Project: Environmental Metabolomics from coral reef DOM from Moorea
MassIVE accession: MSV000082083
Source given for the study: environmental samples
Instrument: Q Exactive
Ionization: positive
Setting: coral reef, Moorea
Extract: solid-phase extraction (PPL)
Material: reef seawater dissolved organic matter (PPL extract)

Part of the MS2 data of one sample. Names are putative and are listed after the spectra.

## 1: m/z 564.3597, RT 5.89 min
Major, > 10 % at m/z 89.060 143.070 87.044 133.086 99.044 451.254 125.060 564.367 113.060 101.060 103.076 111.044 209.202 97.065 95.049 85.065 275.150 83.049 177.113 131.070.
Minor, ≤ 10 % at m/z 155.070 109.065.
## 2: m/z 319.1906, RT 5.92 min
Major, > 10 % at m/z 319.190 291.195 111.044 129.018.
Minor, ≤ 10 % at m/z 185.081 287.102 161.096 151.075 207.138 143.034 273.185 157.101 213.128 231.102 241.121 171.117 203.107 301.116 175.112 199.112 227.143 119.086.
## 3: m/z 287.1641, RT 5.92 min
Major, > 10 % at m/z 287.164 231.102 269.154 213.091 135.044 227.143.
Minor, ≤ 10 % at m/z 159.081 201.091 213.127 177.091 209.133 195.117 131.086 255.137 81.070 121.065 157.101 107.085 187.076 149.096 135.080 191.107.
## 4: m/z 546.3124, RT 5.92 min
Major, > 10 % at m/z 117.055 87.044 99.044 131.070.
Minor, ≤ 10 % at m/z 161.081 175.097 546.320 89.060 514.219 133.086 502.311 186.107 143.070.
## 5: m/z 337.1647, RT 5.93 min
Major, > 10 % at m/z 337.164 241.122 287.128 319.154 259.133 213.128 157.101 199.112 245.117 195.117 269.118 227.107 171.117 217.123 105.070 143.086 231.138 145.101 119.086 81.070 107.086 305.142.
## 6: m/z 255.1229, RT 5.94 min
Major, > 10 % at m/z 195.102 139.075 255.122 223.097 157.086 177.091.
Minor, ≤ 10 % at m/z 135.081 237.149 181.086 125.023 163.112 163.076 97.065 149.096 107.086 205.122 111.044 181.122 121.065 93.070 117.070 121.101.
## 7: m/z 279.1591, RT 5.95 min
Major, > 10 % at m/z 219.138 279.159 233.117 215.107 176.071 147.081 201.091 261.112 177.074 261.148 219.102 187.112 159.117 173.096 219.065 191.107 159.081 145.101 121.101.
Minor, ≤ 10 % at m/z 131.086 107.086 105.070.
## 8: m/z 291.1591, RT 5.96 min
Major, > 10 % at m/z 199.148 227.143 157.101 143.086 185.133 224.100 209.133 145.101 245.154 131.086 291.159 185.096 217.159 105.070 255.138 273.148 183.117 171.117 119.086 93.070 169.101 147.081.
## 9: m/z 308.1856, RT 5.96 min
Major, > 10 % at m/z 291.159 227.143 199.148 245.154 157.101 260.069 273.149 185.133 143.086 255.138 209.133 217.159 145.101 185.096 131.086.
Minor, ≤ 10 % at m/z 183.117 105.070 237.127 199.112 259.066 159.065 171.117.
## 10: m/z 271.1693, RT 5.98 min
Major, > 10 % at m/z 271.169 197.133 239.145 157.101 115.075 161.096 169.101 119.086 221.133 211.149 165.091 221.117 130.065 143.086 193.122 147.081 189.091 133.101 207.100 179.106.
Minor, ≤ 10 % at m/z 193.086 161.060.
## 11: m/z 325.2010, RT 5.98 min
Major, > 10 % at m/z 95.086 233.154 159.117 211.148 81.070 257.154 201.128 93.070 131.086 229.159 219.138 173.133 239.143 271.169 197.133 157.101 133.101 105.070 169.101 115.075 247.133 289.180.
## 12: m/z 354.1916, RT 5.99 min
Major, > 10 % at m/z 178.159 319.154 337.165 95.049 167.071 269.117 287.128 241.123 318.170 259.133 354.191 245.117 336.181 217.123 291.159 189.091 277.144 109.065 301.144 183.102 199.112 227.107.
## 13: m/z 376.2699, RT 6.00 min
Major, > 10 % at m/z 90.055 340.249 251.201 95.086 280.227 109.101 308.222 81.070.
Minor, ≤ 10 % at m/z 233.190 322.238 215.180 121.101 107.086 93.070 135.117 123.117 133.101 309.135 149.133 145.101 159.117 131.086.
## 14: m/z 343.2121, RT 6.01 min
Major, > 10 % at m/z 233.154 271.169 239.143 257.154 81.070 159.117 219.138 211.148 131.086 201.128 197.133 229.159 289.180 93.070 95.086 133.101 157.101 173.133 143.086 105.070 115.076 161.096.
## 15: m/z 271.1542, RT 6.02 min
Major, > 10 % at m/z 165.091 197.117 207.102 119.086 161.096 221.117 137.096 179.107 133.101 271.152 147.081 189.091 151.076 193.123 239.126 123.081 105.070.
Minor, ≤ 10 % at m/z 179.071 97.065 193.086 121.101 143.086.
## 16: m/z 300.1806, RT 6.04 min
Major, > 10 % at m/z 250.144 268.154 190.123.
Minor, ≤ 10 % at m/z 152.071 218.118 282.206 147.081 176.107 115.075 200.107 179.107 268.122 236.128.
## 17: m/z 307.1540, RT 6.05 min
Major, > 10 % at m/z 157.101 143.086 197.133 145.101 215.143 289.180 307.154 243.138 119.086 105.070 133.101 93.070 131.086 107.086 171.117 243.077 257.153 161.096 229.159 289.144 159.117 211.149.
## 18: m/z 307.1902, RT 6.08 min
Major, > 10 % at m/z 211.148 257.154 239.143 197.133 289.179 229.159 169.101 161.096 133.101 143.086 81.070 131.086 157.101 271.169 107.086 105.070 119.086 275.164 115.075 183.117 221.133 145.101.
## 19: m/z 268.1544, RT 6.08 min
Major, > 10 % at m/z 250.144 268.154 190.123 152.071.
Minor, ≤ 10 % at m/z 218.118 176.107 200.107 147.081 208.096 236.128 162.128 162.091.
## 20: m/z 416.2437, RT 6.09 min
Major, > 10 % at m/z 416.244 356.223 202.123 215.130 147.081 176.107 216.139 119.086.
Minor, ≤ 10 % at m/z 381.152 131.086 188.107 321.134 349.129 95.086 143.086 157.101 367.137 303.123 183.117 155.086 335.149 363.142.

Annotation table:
1 (564.3597): Ion C24H54NO13+, likely [M+NH4]+ of C24H50O13; structure open. Class: Organooxygen compounds.
Possible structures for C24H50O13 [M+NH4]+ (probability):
dodecaethylene glycol, OCCOCCOCCOCCOCCOCCOCCOCCOCCOCCOCCOCCO (20%)
other (80%)
Annotated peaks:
564.367 = precursor
451.254 = C21H39O10+
275.150 = C13H23O6+
177.113 = C8H17O4+
155.070 = C8H11O3+
143.070 = C7H11O3+
133.086 = C6H13O3+
131.070 = C6H11O3+
125.060 = C7H9O2+
113.060 = C6H9O2+
111.044 = C6H7O2+
109.065 = C7H9O+
103.076 = C5H11O2+
101.060 = C5H9O2+
99.044 = C5H7O2+
97.065 = C6H9O+
95.049 = C6H7O+
89.060 = C4H9O2+
87.044 = C4H7O2+
85.065 = C5H9O+
83.049 = C5H7O+
2 (319.1906): Composition C19H27O4+; not identified further.
Annotated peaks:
319.190 = precursor
291.195 = C18H27O3+ (CO lost)
273.185 = C18H25O2+ (CH2O2 lost)
231.102 = C14H15O3+ (C5H12O lost)
227.143 = C16H19O+ (C3H8O3 lost)
213.128 = C15H17O+
207.138 = C13H19O2+
203.107 = C13H15O2+
199.112 = C14H15O+
185.081 = C9H13O4+
175.112 = C12H15O+
171.117 = C13H15+
161.096 = C11H13O+
157.101 = C12H13+
151.075 = C9H11O2+
143.034 = C6H7O4+
129.018 = C5H5O4+
119.086 = C9H11+
111.044 = C6H7O2+
3 (287.1641): Composition C18H23O3+; not identified further.
Annotated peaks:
287.164 = precursor
269.154 = C18H21O2+ (H2O lost)
231.102 = C14H15O3+ (C4H8 lost)
227.143 = C16H19O+ (C2H4O2 lost)
213.127 = C15H17O+ (C3H6O2 lost)
213.091 = C14H13O2+ (C4H10O lost)
209.133 = C16H17+ (C2H6O3 lost)
201.091 = C13H13O2+ (C5H10O lost)
195.117 = C15H15+ (C3H8O3 lost)
191.107 = C12H15O2+ (C6H8O lost)
187.076 = C12H11O2+
177.091 = C11H13O2+
159.081 = C11H11O+
157.101 = C12H13+
149.096 = C10H13O+
135.080 = C9H11O+
135.044 = C8H7O2+
121.065 = C8H9O+
107.085 = C8H11+
81.070 = C6H9+
4 (546.3124): Ion C23H48NO13+, likely [M+NH4]+ of C23H44O13; structure open. Class: Carboxylic acids and derivatives.
Possible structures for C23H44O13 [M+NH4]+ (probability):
COC(=O)CCOCCOCCOCCOCCOCCOCCOCCOCCOCCC(=O)O (18%)
COC(=O)CCOCCOCCOCCOCCOCCOCCOCCOCCOCC(=O)OC (6%)
other (76%)
Annotated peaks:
175.097 = C8H15O4+
161.081 = C7H13O4+
131.070 = C6H11O3+
117.055 = C5H9O3+
99.044 = C5H7O2+
89.060 = C4H9O2+
87.044 = C4H7O2+
5 (337.1647): Composition C18H25O6+; not identified further.
Annotated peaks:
337.164 = precursor
319.154 = C18H23O5+ (H2O lost)
287.128 = C17H19O4+ (CH6O2 lost)
269.118 = C17H17O3+ (CH8O3 lost)
259.133 = C16H19O3+ (C2H6O3 lost)
245.117 = C15H17O3+ (C3H8O3 lost)
241.122 = C16H17O2+ (C2H8O4 lost)
231.138 = C15H19O2+
227.107 = C15H15O2+
217.123 = C14H17O2+
213.128 = C15H17O+
199.112 = C14H15O+
195.117 = C15H15+
171.117 = C13H15+
157.101 = C12H13+
143.086 = C11H11+
119.086 = C9H11+
107.086 = C8H11+
105.070 = C8H9+
81.070 = C6H9+
6 (255.1229): Ion C13H19O5+, likely [M+H]+ of C13H18O5; structure open.
Annotated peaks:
255.122 = precursor
223.097 = C12H15O4+ (CH4O lost)
195.102 = C11H15O3+ (C2H4O2 lost)
181.086 = C10H13O3+ (C3H6O2 lost)
177.091 = C11H13O2+ (C2H6O3 lost)
163.112 = C11H15O+ (C2H4O4 lost)
163.076 = C10H11O2+ (C3H8O3 lost)
157.086 = C8H13O3+ (C5H6O2 lost)
139.075 = C8H11O2+
135.081 = C9H11O+
125.023 = C6H5O3+
97.065 = C6H9O+
7 (279.1591): Composition C16H23O4+; not identified further.
Annotated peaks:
279.159 = precursor
261.148 = C16H21O3+ (H2O lost)
233.117 = C14H17O3+ (C2H6O lost)
219.138 = C14H19O2+ (C2H4O2 lost)
219.102 = C13H15O3+ (C3H8O lost)
215.107 = C14H15O2+ (C2H8O2 lost)
201.091 = C13H13O2+ (C3H10O2 lost)
191.107 = C12H15O2+ (C4H8O2 lost)
187.112 = C13H15O+ (C3H8O3 lost)
173.096 = C12H13O+
159.117 = C12H15+
159.081 = C11H11O+
147.081 = C10H11O+
121.101 = C9H13+
107.086 = C8H11+
105.070 = C8H9+
8 (291.1591): Composition C17H23O4+; not identified further. Possibly an in-source product of 9.
Annotated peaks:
291.159 = precursor
273.148 = C17H21O3+ (H2O lost)
255.138 = C17H19O2+ (2 H2O lost)
245.154 = C16H21O2+ (CH2O2 lost)
227.143 = C16H19O+ (CH2O2 + H2O lost)
217.159 = C15H21O+ (C2H2O3 lost)
209.133 = C16H17+ (CH6O4 lost)
199.148 = C15H19+ (C2H4O4 lost)
185.133 = C14H17+
185.096 = C13H13O+
183.117 = C14H15+
171.117 = C13H15+
169.101 = C13H13+
157.101 = C12H13+
147.081 = C10H11O+
143.086 = C11H11+
119.086 = C9H11+
105.070 = C8H9+
93.070 = C7H9+
9 (308.1856): Ion C17H26NO4+, likely [M+NH4]+ of C17H22O4; structure open.
Annotated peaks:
291.159 = C17H23O4+ (NH3 lost)
273.149 = C17H21O3+ (H2O + NH3 lost)
255.138 = C17H19O2+ (2 H2O + NH3 lost)
245.154 = C16H21O2+ (CH5NO2 lost)
237.127 = C17H17O+ (H9NO3 lost)
227.143 = C16H19O+ (CH7NO3 lost)
217.159 = C15H21O+ (C2H5NO3 lost)
209.133 = C16H17+ (CH9NO4 lost)
199.148 = C15H19+
199.112 = C14H15O+
185.133 = C14H17+
183.117 = C14H15+
171.117 = C13H15+
159.065 = C7H11O4+
157.101 = C12H13+
143.086 = C11H11+
105.070 = C8H9+
10 (271.1693): Composition C18H23O2+; not identified further.
Annotated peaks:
271.169 = precursor
221.133 = C17H17+ (CH6O2 lost)
211.149 = C16H19+ (C2H4O2 lost)
197.133 = C15H17+ (C3H6O2 lost)
193.122 = C12H17O2+ (C6H6 lost)
189.091 = C12H13O2+ (C6H10 lost)
179.106 = C11H15O2+ (C7H8 lost)
169.101 = C13H13+
165.091 = C10H13O2+
161.096 = C11H13O+
161.060 = C10H9O2+
157.101 = C12H13+
147.081 = C10H11O+
143.086 = C11H11+
133.101 = C10H13+
119.086 = C9H11+
115.075 = C6H11O2+
11 (325.2010): Composition C18H29O5+; not identified further.
Annotated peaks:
289.180 = C18H25O3+ (2 H2O lost)
271.169 = C18H23O2+ (3 H2O lost)
257.154 = C17H21O2+ (CH8O3 lost)
247.133 = C15H19O3+ (C3H10O2 lost)
239.143 = C17H19O+ (CH10O4 lost)
233.154 = C15H21O2+ (C3H8O3 lost)
229.159 = C16H21O+ (C2H8O4 lost)
219.138 = C14H19O2+
211.148 = C16H19+
197.133 = C15H17+
173.133 = C13H17+
169.101 = C13H13+
159.117 = C12H15+
157.101 = C12H13+
133.101 = C10H13+
115.075 = C6H11O2+
105.070 = C8H9+
95.086 = C7H11+
93.070 = C7H9+
81.070 = C6H9+
12 (354.1916): Composition C18H28NO6+; not identified further.
Annotated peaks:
354.191 = precursor
337.165 = C18H25O6+ (NH3 lost)
336.181 = C18H26NO5+ (H2O lost)
319.154 = C18H23O5+ (H2O + NH3 lost)
318.170 = C18H24NO4+ (2 H2O lost)
301.144 = C18H21O4+ (2 H2O + NH3 lost)
291.159 = C17H23O4+ (CH5NO2 lost)
287.128 = C17H19O4+ (CH9NO2 lost)
277.144 = C16H21O4+ (C2H7NO2 lost)
269.117 = C17H17O3+ (CH11NO3 lost)
259.133 = C16H19O3+ (C2H9NO3 lost)
245.117 = C15H17O3+
241.123 = C16H17O2+
227.107 = C15H15O2+
217.123 = C14H17O2+
189.091 = C12H13O2+
183.102 = C10H15O3+
178.159 = C12H20N+
167.071 = C9H11O3+
109.065 = C7H9O+
95.049 = C6H7O+
13 (376.2699): Ion C19H38NO6+, likely [M+H]+ of C19H37NO6; structure open. Class: Carboxylic acids and derivatives.
Annotated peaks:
340.249 = C19H34NO4+ (2 H2O lost)
322.238 = C19H32NO3+ (3 H2O lost)
308.222 = C18H30NO3+ (CH8O3 lost)
280.227 = C17H30NO2+ (C2H8O4 lost)
251.201 = C16H27O2+
233.190 = C16H25O+
215.180 = C16H23+
135.117 = C10H15+
123.117 = C9H15+
121.101 = C9H13+
109.101 = C8H13+
107.086 = C8H11+
95.086 = C7H11+
93.070 = C7H9+
90.055 = C3H8NO2+
81.070 = C6H9+
14 (343.2121): Ion C18H31O6+, likely [M+H]+ of C18H30O6; structure open.
Annotated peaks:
289.180 = C18H25O3+ (3 H2O lost)
271.169 = C18H23O2+ (H8O4 lost)
257.154 = C17H21O2+ (CH10O4 lost)
239.143 = C17H19O+
233.154 = C15H21O2+
229.159 = C16H21O+
211.148 = C16H19+
197.133 = C15H17+
173.133 = C13H17+
161.096 = C11H13O+
159.117 = C12H15+
157.101 = C12H13+
143.086 = C11H11+
133.101 = C10H13+
115.076 = C6H11O2+
105.070 = C8H9+
95.086 = C7H11+
93.070 = C7H9+
81.070 = C6H9+
15 (271.1542): Ion C14H23O5+, likely [M+H]+ of C14H22O5; structure open.
Annotated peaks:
271.152 = precursor
221.117 = C13H17O3+ (CH6O2 lost)
207.102 = C12H15O3+ (C2H8O2 lost)
197.117 = C11H17O3+ (C3H6O2 lost)
193.123 = C12H17O2+ (C2H6O3 lost)
193.086 = C11H13O3+ (C3H10O2 lost)
189.091 = C12H13O2+ (C2H10O3 lost)
179.107 = C11H15O2+ (C3H8O3 lost)
165.091 = C10H13O2+
161.096 = C11H13O+
151.076 = C9H11O2+
147.081 = C10H11O+
143.086 = C11H11+
137.096 = C9H13O+
133.101 = C10H13+
123.081 = C8H11O+
121.101 = C9H13+
119.086 = C9H11+
105.070 = C8H9+
97.065 = C6H9O+
16 (300.1806): Composition C15H26NO5+; not identified further.
Annotated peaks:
268.154 = C14H22NO4+ (CH4O lost)
250.144 = C14H20NO3+ (CH6O2 lost)
218.118 = C13H16NO2+ (C2H10O3 lost)
190.123 = C12H16NO+
152.071 = C8H10NO2+
17 (307.1540): Composition C17H23O5+; not identified further.
Annotated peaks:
307.154 = precursor
289.144 = C17H21O4+ (H2O lost)
243.138 = C16H19O2+ (CH2O2 + H2O lost)
229.159 = C16H21O+ (CH2O4 lost)
215.143 = C15H19O+ (C2H4O4 lost)
211.149 = C16H19+ (CH4O5 lost)
197.133 = C15H17+
171.117 = C13H15+
161.096 = C11H13O+
159.117 = C12H15+
157.101 = C12H13+
143.086 = C11H11+
133.101 = C10H13+
119.086 = C9H11+
107.086 = C8H11+
105.070 = C8H9+
93.070 = C7H9+
18 (307.1902): Composition C18H27O4+; not identified further.
Annotated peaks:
289.179 = C18H25O3+ (H2O lost)
275.164 = C17H23O3+ (CH4O lost)
271.169 = C18H23O2+ (2 H2O lost)
257.154 = C17H21O2+ (CH6O2 lost)
239.143 = C17H19O+ (CH8O3 lost)
229.159 = C16H21O+ (C2H6O3 lost)
221.133 = C17H17+ (CH10O4 lost)
211.148 = C16H19+ (C2H8O4 lost)
197.133 = C15H17+
161.096 = C11H13O+
157.101 = C12H13+
143.086 = C11H11+
133.101 = C10H13+
119.086 = C9H11+
115.075 = C6H11O2+
107.086 = C8H11+
105.070 = C8H9+
81.070 = C6H9+
19 (268.1544): Composition C14H22NO4+; not identified further.
Annotated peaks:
268.154 = precursor
250.144 = C14H20NO3+ (H2O lost)
218.118 = C13H16NO2+ (CH6O2 lost)
200.107 = C13H14NO+ (CH8O3 lost)
190.123 = C12H16NO+ (C2H6O3 lost)
176.107 = C11H14NO+ (C3H8O3 lost)
152.071 = C8H10NO2+
147.081 = C10H11O+
20 (416.2437): Composition C24H34NO5+; not identified further.
Annotated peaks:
416.244 = precursor
356.223 = C22H30NO3+ (C2H4O2 lost)
303.123 = C17H19O5+
216.139 = C14H18NO+
215.130 = C14H17NO+•
202.123 = C13H16NO+
188.107 = C12H14NO+
183.117 = C14H15+
176.107 = C11H14NO+
157.101 = C12H13+
155.086 = C12H11+
147.081 = C10H11O+
143.086 = C11H11+
119.086 = C9H11+
95.086 = C7H11+
